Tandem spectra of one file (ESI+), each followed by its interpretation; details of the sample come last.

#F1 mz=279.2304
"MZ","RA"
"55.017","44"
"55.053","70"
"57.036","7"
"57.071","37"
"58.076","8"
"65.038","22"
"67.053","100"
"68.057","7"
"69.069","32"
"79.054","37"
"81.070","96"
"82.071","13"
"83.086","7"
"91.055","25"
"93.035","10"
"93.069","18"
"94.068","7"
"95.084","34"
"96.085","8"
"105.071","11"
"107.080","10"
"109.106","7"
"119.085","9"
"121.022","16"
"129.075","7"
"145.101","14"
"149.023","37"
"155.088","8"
The ion is C18H31O2+. Estimated probability 1.00. Eluted at 2995 s.
Fragment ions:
  55.017 = C3H3O+
  55.053 = C4H7+
  65.038 = C5H5+
  67.053 = C5H7+
  69.069 = C5H9+
  79.054 = C6H7+
  81.070 = C6H9+
  83.086 = C6H11+
  91.055 = C7H7+
  93.069 = C7H9+
  95.084 = C7H11+
  105.071 = C8H9+
  119.085 = C9H11+

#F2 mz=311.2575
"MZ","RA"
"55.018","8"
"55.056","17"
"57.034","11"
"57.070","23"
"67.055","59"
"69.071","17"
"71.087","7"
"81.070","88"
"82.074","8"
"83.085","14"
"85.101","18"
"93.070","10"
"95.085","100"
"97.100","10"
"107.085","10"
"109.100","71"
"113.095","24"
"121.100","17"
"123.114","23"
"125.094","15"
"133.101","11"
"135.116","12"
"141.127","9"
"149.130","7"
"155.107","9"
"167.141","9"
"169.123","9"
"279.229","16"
The ion is C19H35O3+. Class: Fatty Acyls. Estimated probability 1.00. Eluted at 2981 s.
Fragment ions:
  55.018 = C3H3O+
  57.034 = C3H5O+
  57.070 = C4H9+
  67.055 = C5H7+
  69.071 = C5H9+
  71.087 = C5H11+
  81.070 = C6H9+
  83.085 = C6H11+
  85.101 = C6H13+
  93.070 = C7H9+
  95.085 = C7H11+
  97.100 = C7H13+
  107.085 = C8H11+
  109.100 = C8H13+
  113.095 = C7H13O+
  135.116 = C10H15+
  141.127 = C9H17O+
  149.130 = C11H17+
  155.107 = C9H15O2+
  167.141 = C11H19O+
  279.229 = C18H31O2+ loss of CH4O

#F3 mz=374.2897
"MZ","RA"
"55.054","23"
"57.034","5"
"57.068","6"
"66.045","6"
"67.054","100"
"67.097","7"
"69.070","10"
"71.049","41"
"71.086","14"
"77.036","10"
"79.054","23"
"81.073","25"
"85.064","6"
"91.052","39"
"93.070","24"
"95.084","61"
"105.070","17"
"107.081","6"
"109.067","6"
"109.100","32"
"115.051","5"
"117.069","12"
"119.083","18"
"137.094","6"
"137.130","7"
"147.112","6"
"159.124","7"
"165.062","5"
The ion is C20H40NO5+. Estimated probability 0.98. Eluted at 2996 s.
Fragment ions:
  55.054 = C4H7+
  57.034 = C3H5O+
  57.068 = C4H9+
  67.054 = C5H7+
  69.070 = C5H9+
  71.049 = C4H7O+
  71.086 = C5H11+
  79.054 = C6H7+
  85.064 = C5H9O+
  93.070 = C7H9+
  95.084 = C7H11+
  105.070 = C8H9+
  109.100 = C8H13+
  117.069 = C9H9+
  137.094 = C9H13O+

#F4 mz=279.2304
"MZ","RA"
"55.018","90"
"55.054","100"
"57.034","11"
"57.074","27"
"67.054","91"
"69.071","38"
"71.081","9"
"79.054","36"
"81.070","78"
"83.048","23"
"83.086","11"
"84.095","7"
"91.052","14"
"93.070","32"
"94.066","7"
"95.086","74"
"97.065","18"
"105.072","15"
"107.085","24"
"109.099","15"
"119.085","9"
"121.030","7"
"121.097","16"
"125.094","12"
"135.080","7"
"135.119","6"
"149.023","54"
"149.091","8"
The ion is C18H31O2+. Estimated probability 1.00. Eluted at 2990 s.
Fragment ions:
  55.018 = C3H3O+
  55.054 = C4H7+
  57.034 = C3H5O+
  67.054 = C5H7+
  69.071 = C5H9+
  79.054 = C6H7+
  81.070 = C6H9+
  83.048 = C5H7O+
  83.086 = C6H11+
  93.070 = C7H9+
  95.086 = C7H11+
  97.065 = C6H9O+
  107.085 = C8H11+
  119.085 = C9H11+
  125.094 = C8H13O+
  135.080 = C9H11O+

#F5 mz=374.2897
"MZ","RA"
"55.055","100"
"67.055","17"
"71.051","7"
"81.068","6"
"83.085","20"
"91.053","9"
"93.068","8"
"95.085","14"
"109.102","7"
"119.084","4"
The ion is C20H40NO5+. Estimated probability 0.98. Eluted at 2979 s.
Fragment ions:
  55.055 = C4H7+
  67.055 = C5H7+
  81.068 = C6H9+
  83.085 = C6H11+
  91.053 = C7H7+
  93.068 = C7H9+
  95.085 = C7H11+
  109.102 = C8H13+
  119.084 = C9H11+

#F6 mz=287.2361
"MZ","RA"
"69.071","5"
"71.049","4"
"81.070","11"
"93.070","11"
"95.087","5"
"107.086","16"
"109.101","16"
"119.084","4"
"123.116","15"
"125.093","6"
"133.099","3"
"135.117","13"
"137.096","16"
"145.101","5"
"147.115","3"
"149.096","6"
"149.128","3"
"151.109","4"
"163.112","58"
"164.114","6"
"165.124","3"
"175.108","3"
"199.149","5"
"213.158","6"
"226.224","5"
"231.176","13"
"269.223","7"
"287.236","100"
C20H31O+; most likely C20H30O as [M+H]+. No structure assigned. Class: Prenol lipids. Estimated probability 0.94. Eluted at 2997 s.
Fragment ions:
  71.049 = C4H7O+
  81.070 = C6H9+
  93.070 = C7H9+
  107.086 = C8H11+
  109.101 = C8H13+
  119.084 = C9H11+
  123.116 = C9H15+
  135.117 = C10H15+
  137.096 = C9H13O+
  147.115 = C11H15+
  149.096 = C10H13O+
  151.109 = C10H15O+
  163.112 = C11H15O+
  199.149 = C15H19+ loss of C5H12O
  269.223 = C20H29+ loss of H2O
  287.236 = C20H31O+ precursor

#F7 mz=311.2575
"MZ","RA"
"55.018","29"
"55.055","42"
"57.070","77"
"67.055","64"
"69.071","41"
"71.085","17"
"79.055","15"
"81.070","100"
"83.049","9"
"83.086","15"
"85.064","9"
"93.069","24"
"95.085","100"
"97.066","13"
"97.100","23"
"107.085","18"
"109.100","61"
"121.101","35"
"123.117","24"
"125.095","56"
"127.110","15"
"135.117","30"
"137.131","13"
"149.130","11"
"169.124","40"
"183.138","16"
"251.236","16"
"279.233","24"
The ion is C19H35O3+. Class: Fatty Acyls. Estimated probability 1.00. Eluted at 2991 s.
Fragment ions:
  55.018 = C3H3O+
  55.055 = C4H7+
  57.070 = C4H9+
  67.055 = C5H7+
  69.071 = C5H9+
  71.085 = C5H11+
  79.055 = C6H7+
  81.070 = C6H9+
  83.049 = C5H7O+
  83.086 = C6H11+
  85.064 = C5H9O+
  93.069 = C7H9+
  95.085 = C7H11+
  97.066 = C6H9O+
  97.100 = C7H13+
  107.085 = C8H11+
  109.100 = C8H13+
  123.117 = C9H15+
  125.095 = C8H13O+
  127.110 = C8H15O+
  135.117 = C10H15+
  137.131 = C10H17+
  149.130 = C11H17+
  183.138 = C11H19O2+
  251.236 = C17H31O+ loss of C2H4O2
  279.233 = C18H31O2+ loss of CH4O

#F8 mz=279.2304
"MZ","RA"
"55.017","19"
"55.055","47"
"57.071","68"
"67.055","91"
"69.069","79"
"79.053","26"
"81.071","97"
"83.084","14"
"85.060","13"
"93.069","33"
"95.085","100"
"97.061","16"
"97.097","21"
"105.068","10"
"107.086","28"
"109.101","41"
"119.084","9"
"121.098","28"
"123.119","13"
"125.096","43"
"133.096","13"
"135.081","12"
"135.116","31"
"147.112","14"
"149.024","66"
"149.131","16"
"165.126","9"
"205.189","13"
The ion is C18H31O2+. Class: Fatty Acyls. Estimated probability 1.00. Eluted at 2989 s.
Fragment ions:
  55.017 = C3H3O+
  55.055 = C4H7+
  57.071 = C4H9+
  67.055 = C5H7+
  69.069 = C5H9+
  79.053 = C6H7+
  81.071 = C6H9+
  83.084 = C6H11+
  93.069 = C7H9+
  95.085 = C7H11+
  107.086 = C8H11+
  109.101 = C8H13+
  119.084 = C9H11+
  125.096 = C8H13O+
  135.116 = C10H15+
  149.131 = C11H17+
  165.126 = C11H17O+

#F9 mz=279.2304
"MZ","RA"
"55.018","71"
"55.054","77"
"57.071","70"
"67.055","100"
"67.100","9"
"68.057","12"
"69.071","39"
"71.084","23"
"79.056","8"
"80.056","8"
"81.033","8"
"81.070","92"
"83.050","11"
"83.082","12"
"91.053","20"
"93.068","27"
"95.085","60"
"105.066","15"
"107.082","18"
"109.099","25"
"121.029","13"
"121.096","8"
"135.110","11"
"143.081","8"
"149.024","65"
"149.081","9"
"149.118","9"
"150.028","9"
The ion is C18H31O2+. Estimated probability 1.00. Co-elutes with F7, which gives this ion as a fragment: possibly formed in the source. Eluted at 2995 s.
Fragment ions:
  55.018 = C3H3O+
  55.054 = C4H7+
  57.071 = C4H9+
  67.055 = C5H7+
  69.071 = C5H9+
  71.084 = C5H11+
  81.033 = C5H5O+
  81.070 = C6H9+
  83.050 = C5H7O+
  91.053 = C7H7+
  93.068 = C7H9+
  95.085 = C7H11+
  109.099 = C8H13+

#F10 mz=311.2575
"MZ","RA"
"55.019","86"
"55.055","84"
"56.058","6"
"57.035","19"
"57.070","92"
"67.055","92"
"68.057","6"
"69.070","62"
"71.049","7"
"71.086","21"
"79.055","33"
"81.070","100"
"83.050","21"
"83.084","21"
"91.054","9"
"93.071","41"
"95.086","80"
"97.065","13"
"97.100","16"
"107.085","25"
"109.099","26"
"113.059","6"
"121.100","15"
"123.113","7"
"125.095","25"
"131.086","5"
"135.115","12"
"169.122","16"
The ion is C19H35O3+. Class: Glycerolipids. Estimated probability 1.00. Eluted at 2992 s.
Fragment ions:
  55.019 = C3H3O+
  55.055 = C4H7+
  57.035 = C3H5O+
  57.070 = C4H9+
  67.055 = C5H7+
  69.070 = C5H9+
  71.049 = C4H7O+
  71.086 = C5H11+
  79.055 = C6H7+
  81.070 = C6H9+
  83.050 = C5H7O+
  83.084 = C6H11+
  91.054 = C7H7+
  93.071 = C7H9+
  95.086 = C7H11+
  97.065 = C6H9O+
  97.100 = C7H13+
  107.085 = C8H11+
  109.099 = C8H13+
  113.059 = C6H9O2+
  125.095 = C8H13O+
  135.115 = C10H15+
  169.122 = C10H17O2+

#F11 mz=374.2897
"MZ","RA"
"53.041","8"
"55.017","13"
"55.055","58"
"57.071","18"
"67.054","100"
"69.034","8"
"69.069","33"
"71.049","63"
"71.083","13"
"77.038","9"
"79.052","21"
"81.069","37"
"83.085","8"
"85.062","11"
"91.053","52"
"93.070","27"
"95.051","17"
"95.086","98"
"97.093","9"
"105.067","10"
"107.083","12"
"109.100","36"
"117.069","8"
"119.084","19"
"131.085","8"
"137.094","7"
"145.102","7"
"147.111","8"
The ion is C20H40NO5+. Estimated probability 0.98. Eluted at 2954 s.
Fragment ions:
  55.017 = C3H3O+
  55.055 = C4H7+
  57.071 = C4H9+
  67.054 = C5H7+
  69.034 = C4H5O+
  69.069 = C5H9+
  71.049 = C4H7O+
  77.038 = C6H5+
  81.069 = C6H9+
  83.085 = C6H11+
  91.053 = C7H7+
  93.070 = C7H9+
  95.086 = C7H11+
  109.100 = C8H13+
  117.069 = C9H9+
  119.084 = C9H11+
  137.094 = C9H13O+

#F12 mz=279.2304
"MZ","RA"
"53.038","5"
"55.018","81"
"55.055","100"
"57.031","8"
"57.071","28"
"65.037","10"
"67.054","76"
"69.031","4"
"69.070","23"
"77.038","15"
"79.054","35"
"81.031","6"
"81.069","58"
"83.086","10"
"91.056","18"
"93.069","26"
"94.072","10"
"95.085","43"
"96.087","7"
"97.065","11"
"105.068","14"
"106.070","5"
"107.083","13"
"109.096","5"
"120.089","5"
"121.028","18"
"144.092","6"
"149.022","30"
The ion is C18H31O2+. Estimated probability 1.00. Possibly an in-source product of F7. Eluted at 2990 s.
Fragment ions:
  53.038 = C4H5+
  55.018 = C3H3O+
  55.055 = C4H7+
  57.071 = C4H9+
  67.054 = C5H7+
  69.070 = C5H9+
  77.038 = C6H5+
  79.054 = C6H7+
  81.069 = C6H9+
  83.086 = C6H11+
  93.069 = C7H9+
  95.085 = C7H11+
  97.065 = C6H9O+

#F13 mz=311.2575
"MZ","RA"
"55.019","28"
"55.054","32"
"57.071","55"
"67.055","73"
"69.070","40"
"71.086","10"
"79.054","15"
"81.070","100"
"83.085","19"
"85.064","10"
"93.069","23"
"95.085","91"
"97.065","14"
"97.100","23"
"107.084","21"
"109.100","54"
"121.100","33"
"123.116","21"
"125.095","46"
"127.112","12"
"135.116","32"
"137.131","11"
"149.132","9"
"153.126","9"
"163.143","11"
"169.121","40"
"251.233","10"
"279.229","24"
The ion is C19H35O3+. Class: Fatty Acyls. Estimated probability 1.00. Eluted at 2988 s.
Fragment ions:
  55.019 = C3H3O+
  55.054 = C4H7+
  57.071 = C4H9+
  67.055 = C5H7+
  69.070 = C5H9+
  71.086 = C5H11+
  79.054 = C6H7+
  81.070 = C6H9+
  83.085 = C6H11+
  85.064 = C5H9O+
  93.069 = C7H9+
  95.085 = C7H11+
  97.065 = C6H9O+
  97.100 = C7H13+
  107.084 = C8H11+
  109.100 = C8H13+
  123.116 = C9H15+
  125.095 = C8H13O+
  127.112 = C8H15O+
  135.116 = C10H15+
  137.131 = C10H17+
  149.132 = C11H17+
  153.126 = C10H17O+
  169.121 = C10H17O2+
  279.229 = C18H31O2+ loss of CH4O

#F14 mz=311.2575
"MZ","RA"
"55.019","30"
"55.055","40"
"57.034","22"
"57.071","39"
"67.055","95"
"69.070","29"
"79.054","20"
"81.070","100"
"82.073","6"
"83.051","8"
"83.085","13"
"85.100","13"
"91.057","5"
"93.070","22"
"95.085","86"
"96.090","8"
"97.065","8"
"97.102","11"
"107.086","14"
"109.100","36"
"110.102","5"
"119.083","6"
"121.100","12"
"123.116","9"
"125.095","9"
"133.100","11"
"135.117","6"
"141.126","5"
The ion is C19H35O3+. Estimated probability 1.00. Eluted at 2981 s.
Fragment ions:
  55.019 = C3H3O+
  55.055 = C4H7+
  57.034 = C3H5O+
  57.071 = C4H9+
  67.055 = C5H7+
  69.070 = C5H9+
  79.054 = C6H7+
  81.070 = C6H9+
  83.085 = C6H11+
  85.100 = C6H13+
  93.070 = C7H9+
  95.085 = C7H11+
  97.065 = C6H9O+
  97.102 = C7H13+
  107.086 = C8H11+
  109.100 = C8H13+
  123.116 = C9H15+
  125.095 = C8H13O+
  135.117 = C10H15+
  141.126 = C9H17O+

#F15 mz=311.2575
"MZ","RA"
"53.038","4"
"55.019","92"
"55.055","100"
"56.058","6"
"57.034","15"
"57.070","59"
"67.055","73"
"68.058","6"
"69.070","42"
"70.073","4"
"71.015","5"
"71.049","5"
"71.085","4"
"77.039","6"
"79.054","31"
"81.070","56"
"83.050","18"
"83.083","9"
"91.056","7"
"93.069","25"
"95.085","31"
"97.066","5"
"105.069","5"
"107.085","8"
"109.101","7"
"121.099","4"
The ion is C19H35O3+. Estimated probability 1.00. Eluted at 2992 s.
Fragment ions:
  53.038 = C4H5+
  55.019 = C3H3O+
  55.055 = C4H7+
  57.034 = C3H5O+
  57.070 = C4H9+
  67.055 = C5H7+
  69.070 = C5H9+
  71.049 = C4H7O+
  71.085 = C5H11+
  77.039 = C6H5+
  79.054 = C6H7+
  81.070 = C6H9+
  83.050 = C5H7O+
  93.069 = C7H9+
  95.085 = C7H11+
  97.066 = C6H9O+
  105.069 = C8H9+
  107.085 = C8H11+
  109.101 = C8H13+

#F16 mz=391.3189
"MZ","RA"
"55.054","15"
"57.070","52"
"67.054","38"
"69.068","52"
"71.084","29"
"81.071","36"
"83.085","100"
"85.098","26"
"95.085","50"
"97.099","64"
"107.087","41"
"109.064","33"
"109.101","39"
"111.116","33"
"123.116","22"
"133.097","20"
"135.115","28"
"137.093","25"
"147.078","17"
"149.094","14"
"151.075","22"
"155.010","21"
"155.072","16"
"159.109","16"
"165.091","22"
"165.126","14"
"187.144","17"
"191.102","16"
The ion is C25H43O3+. Estimated probability 0.95. Eluted at 2960 s.
Fragment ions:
  55.054 = C4H7+
  57.070 = C4H9+
  67.054 = C5H7+
  69.068 = C5H9+
  71.084 = C5H11+
  81.071 = C6H9+
  83.085 = C6H11+
  95.085 = C7H11+
  97.099 = C7H13+
  109.064 = C7H9O+
  109.101 = C8H13+
  111.116 = C8H15+
  123.116 = C9H15+
  135.115 = C10H15+
  149.094 = C10H13O+
  151.075 = C9H11O2+
  165.091 = C10H13O2+
  165.126 = C11H17O+

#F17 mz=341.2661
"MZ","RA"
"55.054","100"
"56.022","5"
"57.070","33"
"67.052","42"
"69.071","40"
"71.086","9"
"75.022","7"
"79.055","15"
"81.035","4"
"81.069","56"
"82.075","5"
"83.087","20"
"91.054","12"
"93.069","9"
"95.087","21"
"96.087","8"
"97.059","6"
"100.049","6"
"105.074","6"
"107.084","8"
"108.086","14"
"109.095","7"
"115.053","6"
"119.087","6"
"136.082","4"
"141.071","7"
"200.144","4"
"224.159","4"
C20H37O4+; most likely C20H36O4 as [M+H]+. No structure assigned. Estimated probability 0.82. Eluted at 2971 s.
Fragment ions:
  55.054 = C4H7+
  57.070 = C4H9+
  67.052 = C5H7+
  69.071 = C5H9+
  71.086 = C5H11+
  79.055 = C6H7+
  81.069 = C6H9+
  83.087 = C6H11+
  91.054 = C7H7+
  93.069 = C7H9+
  107.084 = C8H11+
  115.053 = C9H7+

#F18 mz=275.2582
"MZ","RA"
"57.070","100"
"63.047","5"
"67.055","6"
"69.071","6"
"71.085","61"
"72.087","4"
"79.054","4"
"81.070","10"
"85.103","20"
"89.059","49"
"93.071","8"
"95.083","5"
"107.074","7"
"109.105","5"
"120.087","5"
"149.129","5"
C16H35O3+; most likely C16H34O3 as [M+H]+. No structure assigned. Estimated probability 0.96. Eluted at 2958 s.
Possible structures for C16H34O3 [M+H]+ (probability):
  2-(2-dodecoxyethoxy)ethanol, CCCCCCCCCCCCOCCOCCO: 0.30
  2-[2-(10-methylundecoxy)ethoxy]ethanol, CC(C)CCCCCCCCCOCCOCCO: 0.04
  3-dodecoxy-2-methoxypropan-1-ol, CCCCCCCCCCCCOCC(CO)OC: 0.03
  not listed: 0.63
Fragment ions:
  57.070 = C4H9+
  67.055 = C5H7+
  69.071 = C5H9+
  71.085 = C5H11+
  79.054 = C6H7+
  81.070 = C6H9+

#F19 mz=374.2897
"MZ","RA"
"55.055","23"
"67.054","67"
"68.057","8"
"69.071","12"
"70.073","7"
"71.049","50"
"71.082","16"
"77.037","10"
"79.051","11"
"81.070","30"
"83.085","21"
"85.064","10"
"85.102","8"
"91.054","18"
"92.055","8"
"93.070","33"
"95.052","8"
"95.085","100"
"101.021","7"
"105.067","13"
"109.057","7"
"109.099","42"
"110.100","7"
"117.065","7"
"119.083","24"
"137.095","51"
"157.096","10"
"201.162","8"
The ion is C20H40NO5+. Estimated probability 0.98. Eluted at 2996 s.
Fragment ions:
  55.055 = C4H7+
  67.054 = C5H7+
  69.071 = C5H9+
  71.049 = C4H7O+
  77.037 = C6H5+
  81.070 = C6H9+
  83.085 = C6H11+
  85.064 = C5H9O+
  91.054 = C7H7+
  93.070 = C7H9+
  95.085 = C7H11+
  109.099 = C8H13+
  137.095 = C9H13O+
  201.162 = C15H21+

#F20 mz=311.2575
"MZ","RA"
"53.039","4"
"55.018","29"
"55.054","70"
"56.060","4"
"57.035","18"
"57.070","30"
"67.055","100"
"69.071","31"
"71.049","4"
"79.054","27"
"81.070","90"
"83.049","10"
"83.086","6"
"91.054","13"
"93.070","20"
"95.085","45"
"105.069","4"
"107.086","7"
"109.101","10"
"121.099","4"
The ion is C19H35O3+. Estimated probability 1.00. Eluted at 2981 s.
Fragment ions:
  53.039 = C4H5+
  55.018 = C3H3O+
  55.054 = C4H7+
  57.070 = C4H9+
  67.055 = C5H7+
  69.071 = C5H9+
  71.049 = C4H7O+
  79.054 = C6H7+
  81.070 = C6H9+
  83.049 = C5H7O+
  83.086 = C6H11+
  91.054 = C7H7+
  93.070 = C7H9+
  95.085 = C7H11+
  105.069 = C8H9+
  107.086 = C8H11+
  109.101 = C8H13+

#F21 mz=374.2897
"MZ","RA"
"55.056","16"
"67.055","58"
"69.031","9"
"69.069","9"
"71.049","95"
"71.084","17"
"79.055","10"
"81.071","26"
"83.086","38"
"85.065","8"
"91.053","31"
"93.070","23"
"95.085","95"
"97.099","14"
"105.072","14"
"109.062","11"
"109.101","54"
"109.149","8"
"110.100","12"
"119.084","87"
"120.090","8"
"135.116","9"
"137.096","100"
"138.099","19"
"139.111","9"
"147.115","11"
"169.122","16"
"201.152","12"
The ion is C20H40NO5+. Estimated probability 0.98. Eluted at 2995 s.
Fragment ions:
  67.055 = C5H7+
  69.069 = C5H9+
  71.049 = C4H7O+
  79.055 = C6H7+
  81.071 = C6H9+
  83.086 = C6H11+
  85.065 = C5H9O+
  91.053 = C7H7+
  93.070 = C7H9+
  95.085 = C7H11+
  97.099 = C7H13+
  109.101 = C8H13+
  119.084 = C9H11+
  135.116 = C10H15+
  137.096 = C9H13O+
  139.111 = C9H15O+
  147.115 = C11H15+
  169.122 = C10H17O2+

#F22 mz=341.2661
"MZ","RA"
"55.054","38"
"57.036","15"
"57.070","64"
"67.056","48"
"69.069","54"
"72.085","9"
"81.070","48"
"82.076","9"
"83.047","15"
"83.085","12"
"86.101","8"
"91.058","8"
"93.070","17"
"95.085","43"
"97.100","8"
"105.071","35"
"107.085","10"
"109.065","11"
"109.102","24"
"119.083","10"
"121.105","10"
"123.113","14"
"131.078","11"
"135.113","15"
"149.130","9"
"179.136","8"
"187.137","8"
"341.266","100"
The ion is C20H37O4+. Estimated probability 0.95. Eluted at 2976 s.
Fragment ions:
  55.054 = C4H7+
  57.070 = C4H9+
  69.069 = C5H9+
  81.070 = C6H9+
  83.085 = C6H11+
  93.070 = C7H9+
  95.085 = C7H11+
  97.100 = C7H13+
  107.085 = C8H11+
  109.065 = C7H9O+
  109.102 = C8H13+
  341.266 = C20H37O4+ precursor

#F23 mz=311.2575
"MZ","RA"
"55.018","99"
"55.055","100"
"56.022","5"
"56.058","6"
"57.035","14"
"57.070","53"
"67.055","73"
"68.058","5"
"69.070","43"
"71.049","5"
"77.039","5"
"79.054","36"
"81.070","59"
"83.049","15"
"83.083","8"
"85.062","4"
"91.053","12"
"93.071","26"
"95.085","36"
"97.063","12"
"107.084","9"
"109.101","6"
The ion is C19H35O3+. Estimated probability 1.00. Eluted at 2989 s.
Fragment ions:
  55.018 = C3H3O+
  55.055 = C4H7+
  57.070 = C4H9+
  67.055 = C5H7+
  69.070 = C5H9+
  71.049 = C4H7O+
  77.039 = C6H5+
  79.054 = C6H7+
  81.070 = C6H9+
  83.049 = C5H7O+
  91.053 = C7H7+
  93.071 = C7H9+
  95.085 = C7H11+
  97.063 = C6H9O+
  107.084 = C8H11+
  109.101 = C8H13+

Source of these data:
Sample origin: Sarcandra hainanensis
Instrument: 6520B Q-TOF LC/MS
Material: plant extract
Data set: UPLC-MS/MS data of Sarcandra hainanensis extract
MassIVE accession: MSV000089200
